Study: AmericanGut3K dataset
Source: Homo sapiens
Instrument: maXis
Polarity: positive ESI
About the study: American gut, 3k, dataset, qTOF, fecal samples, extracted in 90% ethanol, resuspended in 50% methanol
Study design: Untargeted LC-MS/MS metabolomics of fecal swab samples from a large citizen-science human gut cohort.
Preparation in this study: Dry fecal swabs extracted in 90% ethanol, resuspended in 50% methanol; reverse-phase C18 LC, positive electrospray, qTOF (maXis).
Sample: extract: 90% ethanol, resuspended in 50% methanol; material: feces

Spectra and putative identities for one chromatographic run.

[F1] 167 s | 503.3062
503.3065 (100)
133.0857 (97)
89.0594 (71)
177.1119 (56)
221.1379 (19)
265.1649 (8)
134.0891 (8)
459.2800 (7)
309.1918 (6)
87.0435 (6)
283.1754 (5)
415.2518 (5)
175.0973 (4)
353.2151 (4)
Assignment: undecaethylene glycol, C22H46O12, [M+H]+, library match (level 2). SMILES OCCOCCOCCOCCOCCOCCOCCOCCOCCOCCOCCO. Compound class: Organic oxygen compounds > Organooxygen compounds.
Fragment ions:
- 87.0435 C4H7O2+
- 89.0594 C4H9O2+ from *CCOCCO
- 133.0857 C6H13O3+ from *CCOCCOCCO
- 177.1119 C8H17O4+ from *CCOCCOCCOCCO
- 221.1379 C10H21O5+ from *CCOCCOCCOCCOCCO
- 283.1754 C12H27O7+ from *OCCOCCOCCOCCOCCOCCO
- 503.3065 C22H47O12+ (precursor)

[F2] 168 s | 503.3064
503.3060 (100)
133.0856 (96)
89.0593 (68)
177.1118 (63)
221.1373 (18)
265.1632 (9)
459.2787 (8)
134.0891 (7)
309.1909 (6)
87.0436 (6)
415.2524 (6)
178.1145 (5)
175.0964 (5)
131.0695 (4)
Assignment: Putatively undecaethylene glycol (C22H46O12, [M+H]+): OCCOCCOCCOCCOCCOCCOCCOCCOCCOCCOCCO. (Organic oxygen compounds / Organooxygen compounds).
Fragment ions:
- 87.0436 C4H7O2+
- 89.0593 C4H9O2+ from *CCOCCO
- 131.0695 C6H11O3+
- 133.0856 C6H13O3+ from *CCOCCOCCO
- 175.0964 C8H15O4+
- 177.1118 C8H17O4+ from *CCOCCOCCOCCO
- 221.1373 C10H21O5+ from *CCOCCOCCOCCOCCO
- 265.1632 C12H25O6+ from *CCOCCOCCOCCOCCOCCO
- 503.3060 C22H47O12+ (precursor)

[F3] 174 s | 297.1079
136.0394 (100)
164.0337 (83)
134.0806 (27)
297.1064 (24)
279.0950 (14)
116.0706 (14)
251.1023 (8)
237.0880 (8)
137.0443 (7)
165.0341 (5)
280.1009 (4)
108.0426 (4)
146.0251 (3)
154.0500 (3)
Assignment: Level 3: C13H16N2O6 | [M+H]+ | methyl 2-[(3-formamido-2-hydroxybenzoyl)amino]-3-hydroxybutanoate or isomer | COC(=O)C(NC(=O)c1cccc(NC=O)c1O)C(C)O. Belongs to Benzenoids > Benzene and substituted derivatives.
Fragment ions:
- 116.0706 C5H10NO2+
- 134.0806 C5H12NO3+
- 136.0394 C7H6NO2+
- 154.0500 C7H8NO3+
- 164.0337 C8H6NO3+
- 251.1023 C12H15N2O4+ loss of CH2O2
- 297.1064 C13H17N2O6+ (precursor)

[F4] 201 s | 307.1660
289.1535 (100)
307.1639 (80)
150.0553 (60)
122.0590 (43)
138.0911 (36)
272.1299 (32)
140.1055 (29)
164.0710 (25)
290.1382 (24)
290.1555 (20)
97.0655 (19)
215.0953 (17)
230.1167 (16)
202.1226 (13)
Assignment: Composition C16H23N2O4+; not identified further. Confidence 0.98.
Fragment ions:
- 97.0655 C6H9O+
- 122.0590 C7H8NO+
- 138.0911 C8H12NO+
- 150.0553 C8H8NO2+
- 164.0710 C9H10NO2+
- 202.1226 C13H16NO+
- 230.1167 C14H16NO2+ loss of C2H7NO2
- 289.1535 C16H21N2O3+ loss of H2O
- 290.1382 C16H20NO4+ loss of NH3
- 307.1639 C16H23N2O4+ (precursor)

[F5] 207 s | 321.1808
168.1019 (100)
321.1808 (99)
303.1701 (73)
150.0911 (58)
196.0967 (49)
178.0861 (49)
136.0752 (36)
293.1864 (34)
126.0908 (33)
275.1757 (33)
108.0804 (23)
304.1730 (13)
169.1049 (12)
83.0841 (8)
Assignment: Composition C17H25N2O4+; not identified further. Confidence 1.00.
Fragment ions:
- 108.0804 C7H10N+
- 126.0908 C7H12NO+
- 136.0752 C8H10NO+
- 150.0911 C9H12NO+
- 168.1019 C9H14NO2+
- 178.0861 C10H12NO2+
- 196.0967 C10H14NO3+
- 303.1701 C17H23N2O3+ loss of H2O
- 321.1808 C17H25N2O4+ (precursor)

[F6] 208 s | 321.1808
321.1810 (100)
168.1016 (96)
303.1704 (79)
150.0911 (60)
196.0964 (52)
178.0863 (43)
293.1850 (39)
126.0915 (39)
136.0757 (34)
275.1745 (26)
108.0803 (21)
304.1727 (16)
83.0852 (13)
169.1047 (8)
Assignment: Composition C17H25N2O4+; not identified further. Confidence 1.00.
Fragment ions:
- 83.0852 C6H11+
- 108.0803 C7H10N+
- 126.0915 C7H12NO+
- 136.0757 C8H10NO+
- 150.0911 C9H12NO+
- 168.1016 C9H14NO2+
- 178.0863 C10H12NO2+
- 196.0964 C10H14NO3+
- 275.1745 C16H23N2O2+ loss of CH2O2
- 293.1850 C16H25N2O3+ loss of CO
- 303.1704 C17H23N2O3+ loss of H2O
- 321.1810 C17H25N2O4+ (precursor)

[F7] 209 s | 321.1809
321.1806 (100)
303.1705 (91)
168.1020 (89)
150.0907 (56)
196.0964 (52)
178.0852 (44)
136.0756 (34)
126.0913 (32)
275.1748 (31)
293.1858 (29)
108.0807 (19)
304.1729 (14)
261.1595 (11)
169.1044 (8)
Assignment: Composition C17H25N2O4+; not identified further. Confidence 1.00.
Fragment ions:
- 108.0807 C7H10N+
- 126.0913 C7H12NO+
- 136.0756 C8H10NO+
- 150.0907 C9H12NO+
- 168.1020 C9H14NO2+
- 178.0852 C10H12NO2+
- 196.0964 C10H14NO3+
- 261.1595 C15H21N2O2+ loss of C2H4O2
- 275.1748 C16H23N2O2+ loss of CH2O2
- 293.1858 C16H25N2O3+ loss of CO
- 303.1705 C17H23N2O3+ loss of H2O
- 321.1806 C17H25N2O4+ (precursor)

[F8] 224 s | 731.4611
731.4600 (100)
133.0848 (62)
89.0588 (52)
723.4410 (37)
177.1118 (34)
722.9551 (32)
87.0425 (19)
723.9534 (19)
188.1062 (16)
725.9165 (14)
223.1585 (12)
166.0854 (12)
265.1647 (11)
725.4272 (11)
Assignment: No confident match or formula.

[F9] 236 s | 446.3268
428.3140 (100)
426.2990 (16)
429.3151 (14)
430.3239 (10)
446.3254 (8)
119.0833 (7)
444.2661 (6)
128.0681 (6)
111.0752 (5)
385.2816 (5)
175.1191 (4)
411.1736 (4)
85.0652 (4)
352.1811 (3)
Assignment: Composition C27H44NO4+; not identified further. Confidence 0.99.
Fragment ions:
- 428.3140 C27H42NO3+ loss of H2O
- 446.3254 C27H44NO4+ (precursor)

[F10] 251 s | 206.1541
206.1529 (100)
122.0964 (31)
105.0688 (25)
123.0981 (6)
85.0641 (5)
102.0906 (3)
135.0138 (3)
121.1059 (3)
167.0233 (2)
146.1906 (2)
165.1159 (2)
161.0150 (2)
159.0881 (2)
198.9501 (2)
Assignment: C13H20NO+; most likely C13H19NO as [M+H]+. No structure assigned. Class: Fatty Acyls. Confidence 0.96.
Fragment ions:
- 85.0641 C5H9O+
- 102.0906 C5H12NO+
- 105.0688 C8H9+
- 122.0964 C8H12N+ loss of C5H8O
- 206.1529 C13H20NO+ (precursor)
Ranked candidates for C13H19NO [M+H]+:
- N-(2-phenylethyl)pentanamide, CCCCC(=O)NCCc1ccccc1 (19%)
- 3-methyl-n-(2-phenylethyl)butanamide, CC(C)CC(=O)NCCc1ccccc1 (19%)
- 2-Methylbutyric acid 2-phenylethylamide, CCC(C)C(=O)NCCc1ccccc1 (3%)
- other (59%)

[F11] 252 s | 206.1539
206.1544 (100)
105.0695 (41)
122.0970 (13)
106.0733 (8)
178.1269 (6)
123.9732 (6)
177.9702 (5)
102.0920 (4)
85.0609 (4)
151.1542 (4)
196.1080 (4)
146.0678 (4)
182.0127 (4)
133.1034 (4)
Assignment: C13H20NO+; most likely C13H19NO as [M+H]+. No structure assigned. Confidence 0.98.
Fragment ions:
- 102.0920 C5H12NO+
- 105.0695 C8H9+
- 122.0970 C8H12N+ loss of C5H8O
- 206.1544 C13H20NO+ (precursor)
Ranked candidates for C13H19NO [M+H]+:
- 3-methyl-n-(2-phenylethyl)butanamide, CC(C)CC(=O)NCCc1ccccc1 (35%)
- N-(2-phenylethyl)pentanamide, CCCCC(=O)NCCc1ccccc1 (19%)
- other (46%)

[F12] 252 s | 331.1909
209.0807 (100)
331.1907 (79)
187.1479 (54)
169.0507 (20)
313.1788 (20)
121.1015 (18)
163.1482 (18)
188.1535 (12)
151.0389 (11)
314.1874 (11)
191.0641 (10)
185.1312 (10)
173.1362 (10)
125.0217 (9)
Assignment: Composition C20H27O4+; not identified further. Confidence 1.00.
Fragment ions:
- 121.1015 C9H13+
- 151.0389 C8H7O3+
- 163.1482 C12H19+
- 185.1312 C14H17+
- 187.1479 C14H19+
- 209.0807 C11H13O4+
- 313.1788 C20H25O3+ loss of H2O
- 314.1874 C20H26O3+•
- 331.1907 C20H27O4+ (precursor)

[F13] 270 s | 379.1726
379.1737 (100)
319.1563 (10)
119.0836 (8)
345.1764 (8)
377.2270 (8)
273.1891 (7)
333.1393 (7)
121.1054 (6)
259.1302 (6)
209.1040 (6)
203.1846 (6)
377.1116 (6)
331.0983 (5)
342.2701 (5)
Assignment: Unassigned.

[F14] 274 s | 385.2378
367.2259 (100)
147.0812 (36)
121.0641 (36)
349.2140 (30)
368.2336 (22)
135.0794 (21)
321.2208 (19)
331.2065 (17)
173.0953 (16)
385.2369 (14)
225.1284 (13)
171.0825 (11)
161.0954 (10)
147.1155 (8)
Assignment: C24H33O4+; most likely C24H32O4 as [M+H]+. No structure assigned. Confidence 0.93.
Fragment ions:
- 121.0641 C8H9O+
- 135.0794 C9H11O+
- 147.1155 C11H15+
- 161.0954 C11H13O+
- 173.0953 C12H13O+
- 321.2208 C23H29O+ loss of CH2O2 + H2O
- 367.2259 C24H31O3+ loss of H2O
- 368.2336 C24H32O3+•
- 385.2369 C24H33O4+ (precursor)
Ranked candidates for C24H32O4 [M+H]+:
- CC(CCC(=O)O)C1CCC2C3CCC4=CC(=O)C=CC4(C)C3CC(=O)C12C (29%)
- CC12C=CC(=O)C=C1CCC1C2CCC2(C)C1C1CCC1C2(O)CCC(=O)O (7%)
- other (64%)

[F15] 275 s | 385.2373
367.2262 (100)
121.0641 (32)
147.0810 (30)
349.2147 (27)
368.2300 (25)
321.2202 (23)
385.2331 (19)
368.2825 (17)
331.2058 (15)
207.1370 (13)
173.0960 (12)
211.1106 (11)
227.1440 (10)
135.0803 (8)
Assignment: C24H33O4+; most likely C24H32O4 as [M+H]+. No structure assigned. Confidence 0.92.
Fragment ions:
- 121.0641 C8H9O+
- 135.0803 C9H11O+
- 147.0810 C10H11O+
- 173.0960 C12H13O+
- 207.1370 C13H19O2+
- 211.1106 C15H15O+
- 321.2202 C23H29O+ loss of CH2O2 + H2O
- 331.2058 C24H27O+ loss of 3 H2O
- 349.2147 C24H29O2+ loss of 2 H2O
- 367.2262 C24H31O3+ loss of H2O
- 385.2331 C24H33O4+ (precursor)
Ranked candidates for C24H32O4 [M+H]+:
- CC(CCC(=O)O)C1CCC2C3CCC4=CC(=O)C=CC4(C)C3CC(=O)C12C (29%)
- CC12C=CC(=O)C=C1CCC1C2CCC2(C)C1C1CCC1C2(O)CCC(=O)O (7%)
- other (64%)

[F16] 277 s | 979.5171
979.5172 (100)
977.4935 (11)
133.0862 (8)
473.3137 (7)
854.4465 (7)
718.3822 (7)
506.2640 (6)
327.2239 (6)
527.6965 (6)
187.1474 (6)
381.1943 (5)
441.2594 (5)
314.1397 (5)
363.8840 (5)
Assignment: Unassigned.

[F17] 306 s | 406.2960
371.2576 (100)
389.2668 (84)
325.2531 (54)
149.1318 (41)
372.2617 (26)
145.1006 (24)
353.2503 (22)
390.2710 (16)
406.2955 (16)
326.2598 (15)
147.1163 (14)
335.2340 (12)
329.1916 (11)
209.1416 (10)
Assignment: C24H40NO4+; most likely C24H36O4 as [M+NH4]+. No structure assigned. Class: Steroids and steroid derivatives. Confidence 0.96.
Fragment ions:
- 145.1006 C11H13+
- 147.1163 C11H15+
- 149.1318 C11H17+
- 326.2598 C23H34O+•
- 371.2576 C24H35O3+ loss of H2O + NH3
- 389.2668 C24H37O4+ loss of NH3
Ranked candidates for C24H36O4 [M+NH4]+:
- 3,12-Diketocholanic acid, CC(CCC(=O)O)C1CCC2C3CCC4CC(=O)CCC4(C)C3CC(=O)C12C (40%)
- 3,7-Diketocholanic acid, CC(CCC(=O)O)C1CCC2C3C(=O)CC4CC(=O)CCC4(C)C3CCC12C (3%)
- other (57%)

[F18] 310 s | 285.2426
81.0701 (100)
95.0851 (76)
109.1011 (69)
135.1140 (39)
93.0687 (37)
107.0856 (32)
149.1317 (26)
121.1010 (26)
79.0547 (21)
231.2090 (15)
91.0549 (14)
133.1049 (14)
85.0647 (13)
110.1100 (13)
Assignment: Composition C17H33O3+; not identified further. Confidence 0.99.
Fragment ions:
- 79.0547 C6H7+
- 81.0701 C6H9+
- 85.0647 C5H9O+
- 91.0549 C7H7+
- 93.0687 C7H9+
- 95.0851 C7H11+
- 107.0856 C8H11+
- 109.1011 C8H13+
- 121.1010 C9H13+
- 149.1317 C11H17+

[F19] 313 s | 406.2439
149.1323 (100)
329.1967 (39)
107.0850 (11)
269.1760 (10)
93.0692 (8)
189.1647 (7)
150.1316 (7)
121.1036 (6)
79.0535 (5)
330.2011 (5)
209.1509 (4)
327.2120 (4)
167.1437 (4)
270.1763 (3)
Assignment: C19H36NO8+; most likely C19H32O8 as [M+NH4]+. No structure assigned. Class: Carboxylic acids and derivatives. Confidence 0.97.
Fragment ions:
- 79.0535 C6H7+
- 93.0692 C7H9+
- 107.0850 C8H11+
- 149.1323 C11H17+

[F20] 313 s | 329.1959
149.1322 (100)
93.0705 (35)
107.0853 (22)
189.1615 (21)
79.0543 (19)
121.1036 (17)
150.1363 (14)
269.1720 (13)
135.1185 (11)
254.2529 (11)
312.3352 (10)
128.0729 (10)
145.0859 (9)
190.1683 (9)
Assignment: Composition C17H29O6+; not identified further. Confidence 0.96.
Fragment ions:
- 79.0543 C6H7+
- 93.0705 C7H9+
- 107.0853 C8H11+
- 145.0859 C7H13O3+
- 149.1322 C11H17+

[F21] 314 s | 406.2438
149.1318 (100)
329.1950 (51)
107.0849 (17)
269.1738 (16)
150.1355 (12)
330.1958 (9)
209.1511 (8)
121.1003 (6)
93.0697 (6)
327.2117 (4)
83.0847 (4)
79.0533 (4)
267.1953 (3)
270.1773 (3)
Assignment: C19H36NO8+; most likely C19H32O8 as [M+NH4]+. No structure assigned. Class: Carboxylic acids and derivatives. Confidence 0.99.
Fragment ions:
- 93.0697 C7H9+
- 107.0849 C8H11+
- 121.1003 C9H13+
- 149.1318 C11H17+
- 269.1738 C15H25O4+
- 329.1950 C17H29O6+ loss of C2H7NO2

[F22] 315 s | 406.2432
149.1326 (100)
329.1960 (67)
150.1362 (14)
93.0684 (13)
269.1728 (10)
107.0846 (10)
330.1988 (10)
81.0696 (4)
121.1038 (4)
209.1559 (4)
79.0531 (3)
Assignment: C19H36NO8+; most likely C19H32O8 as [M+NH4]+. No structure assigned. Class: Carboxylic acids and derivatives. Confidence 0.98.
Fragment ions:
- 81.0696 C6H9+
- 107.0846 C8H11+
- 149.1326 C11H17+
- 329.1960 C17H29O6+ loss of C2H7NO2

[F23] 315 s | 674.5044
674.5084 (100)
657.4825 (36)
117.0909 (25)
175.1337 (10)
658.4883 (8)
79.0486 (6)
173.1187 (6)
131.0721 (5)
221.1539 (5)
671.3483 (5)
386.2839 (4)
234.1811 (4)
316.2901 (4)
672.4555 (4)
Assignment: No annotation.

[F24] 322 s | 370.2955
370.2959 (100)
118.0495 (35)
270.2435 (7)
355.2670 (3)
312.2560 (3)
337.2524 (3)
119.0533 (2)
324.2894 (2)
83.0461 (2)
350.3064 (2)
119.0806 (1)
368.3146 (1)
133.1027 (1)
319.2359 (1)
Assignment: Composition C21H40NO4+; not identified further. Confidence 0.95.
Fragment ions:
- 118.0495 C4H8NO3+
- 324.2894 C20H38NO2+ loss of CH2O2
- 370.2959 C21H40NO4+ (precursor)

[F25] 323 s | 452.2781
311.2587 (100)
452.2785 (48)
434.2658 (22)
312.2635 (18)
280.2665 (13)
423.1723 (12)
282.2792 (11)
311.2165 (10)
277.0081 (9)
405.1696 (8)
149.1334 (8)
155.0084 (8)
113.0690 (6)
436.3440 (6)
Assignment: LPE 16:1, C21H42NO7P, [M+H]+; lysophosphatidylethanolamine by its class-specific fragments.
Fragment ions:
- 282.2792 C18H36NO+
- 434.2658 C21H41NO6P+ loss of H2O
- 452.2785 C21H43NO7P+ (precursor)

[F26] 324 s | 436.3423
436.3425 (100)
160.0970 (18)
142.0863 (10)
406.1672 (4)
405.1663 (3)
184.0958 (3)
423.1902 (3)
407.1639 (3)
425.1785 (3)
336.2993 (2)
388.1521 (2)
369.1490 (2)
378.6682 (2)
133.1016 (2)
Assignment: Composition C26H46NO4+; not identified further. Confidence 0.99.
Fragment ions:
- 133.1016 C10H13+
- 142.0863 C7H12NO2+
- 160.0970 C7H14NO3+
- 184.0958 C9H14NO3+
- 436.3425 C26H46NO4+ (precursor)

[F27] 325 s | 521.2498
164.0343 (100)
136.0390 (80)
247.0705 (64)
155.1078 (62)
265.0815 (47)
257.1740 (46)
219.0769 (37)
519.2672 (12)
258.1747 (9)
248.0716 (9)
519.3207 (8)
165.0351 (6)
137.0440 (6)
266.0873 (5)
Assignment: C26H37N2O9+; most likely C26H36N2O9 as [M+H]+. No structure assigned. Class: Benzene and substituted derivatives. Confidence 0.96.
Fragment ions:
- 136.0390 C7H6NO2+
- 164.0343 C8H6NO3+
- 247.0705 C12H11N2O4+
- 257.1740 C14H25O4+
- 265.0815 C12H13N2O5+

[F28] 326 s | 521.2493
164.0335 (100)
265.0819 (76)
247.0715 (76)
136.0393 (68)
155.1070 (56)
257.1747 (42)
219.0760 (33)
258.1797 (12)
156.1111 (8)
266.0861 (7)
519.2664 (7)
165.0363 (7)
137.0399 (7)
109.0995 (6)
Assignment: C26H37N2O9+; most likely C26H36N2O9 as [M+H]+. No structure assigned. Class: Benzene and substituted derivatives. Confidence 0.96.
Fragment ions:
- 136.0393 C7H6NO2+
- 155.1070 C9H15O2+
- 164.0335 C8H6NO3+
- 219.0760 C11H11N2O3+
- 247.0715 C12H11N2O4+
- 257.1747 C14H25O4+
- 265.0819 C12H13N2O5+

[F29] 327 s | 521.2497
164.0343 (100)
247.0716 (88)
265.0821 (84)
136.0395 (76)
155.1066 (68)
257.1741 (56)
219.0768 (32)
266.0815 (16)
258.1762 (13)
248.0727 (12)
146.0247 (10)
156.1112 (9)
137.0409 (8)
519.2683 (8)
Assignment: C26H37N2O9+; most likely C26H36N2O9 as [M+H]+. No structure assigned. Class: Benzene and substituted derivatives. Confidence 0.96.
Fragment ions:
- 136.0395 C7H6NO2+
- 155.1066 C9H15O2+
- 164.0343 C8H6NO3+
- 219.0768 C11H11N2O3+
- 247.0716 C12H11N2O4+
- 257.1741 C14H25O4+
- 265.0821 C12H13N2O5+
- 266.0815 C16H12NO3+

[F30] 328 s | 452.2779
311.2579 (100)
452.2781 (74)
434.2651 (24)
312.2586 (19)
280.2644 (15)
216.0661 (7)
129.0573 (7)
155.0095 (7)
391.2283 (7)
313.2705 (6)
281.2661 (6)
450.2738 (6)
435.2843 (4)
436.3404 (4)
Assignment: Level 3: LPE 16:1 | C21H42NO7P | [M+H]+. Double-bond position and branching are not determined.
Fragment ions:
- 155.0095 C3H8O5P+
- 311.2579 C19H35O3+
- 434.2651 C21H41NO6P+ loss of H2O
- 452.2781 C21H43NO7P+ (precursor)

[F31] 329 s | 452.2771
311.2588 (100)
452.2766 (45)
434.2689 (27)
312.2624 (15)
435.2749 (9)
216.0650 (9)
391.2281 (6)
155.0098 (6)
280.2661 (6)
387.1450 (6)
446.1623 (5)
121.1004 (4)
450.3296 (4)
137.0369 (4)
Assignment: Lipid: LPE 16:1 (C21H42NO7P, [M+H]+). The chain is known only by its carbons and double bonds.
Fragment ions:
- 121.1004 C9H13+
- 155.0098 C3H8O5P+
- 452.2766 C21H43NO7P+ (precursor)

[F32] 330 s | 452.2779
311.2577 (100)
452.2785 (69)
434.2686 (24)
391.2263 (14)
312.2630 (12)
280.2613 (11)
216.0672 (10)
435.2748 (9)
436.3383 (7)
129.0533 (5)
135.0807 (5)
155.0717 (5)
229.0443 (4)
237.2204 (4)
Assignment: lysophosphatidylethanolamine; LPE 16:1; C21H42NO7P; [M+H]+. The chain is known only by its carbons and double bonds.
Fragment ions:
- 129.0533 C6H9O3+
- 135.0807 C9H11O+
- 237.2204 C16H29O+
- 311.2577 C19H35O3+
- 452.2785 C21H43NO7P+ (precursor)

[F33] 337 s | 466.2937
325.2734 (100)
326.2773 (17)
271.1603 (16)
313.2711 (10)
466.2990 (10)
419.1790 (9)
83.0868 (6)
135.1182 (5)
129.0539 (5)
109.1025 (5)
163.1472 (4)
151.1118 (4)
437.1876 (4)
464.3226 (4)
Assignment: Level 3: LPE 17:1 | C22H44NO7P | [M+H]+. The chain is known only by its carbons and double bonds.
Fragment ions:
- 129.0539 C6H9O3+
- 151.1118 C10H15O+
- 163.1472 C12H19+
- 325.2734 C20H37O3+
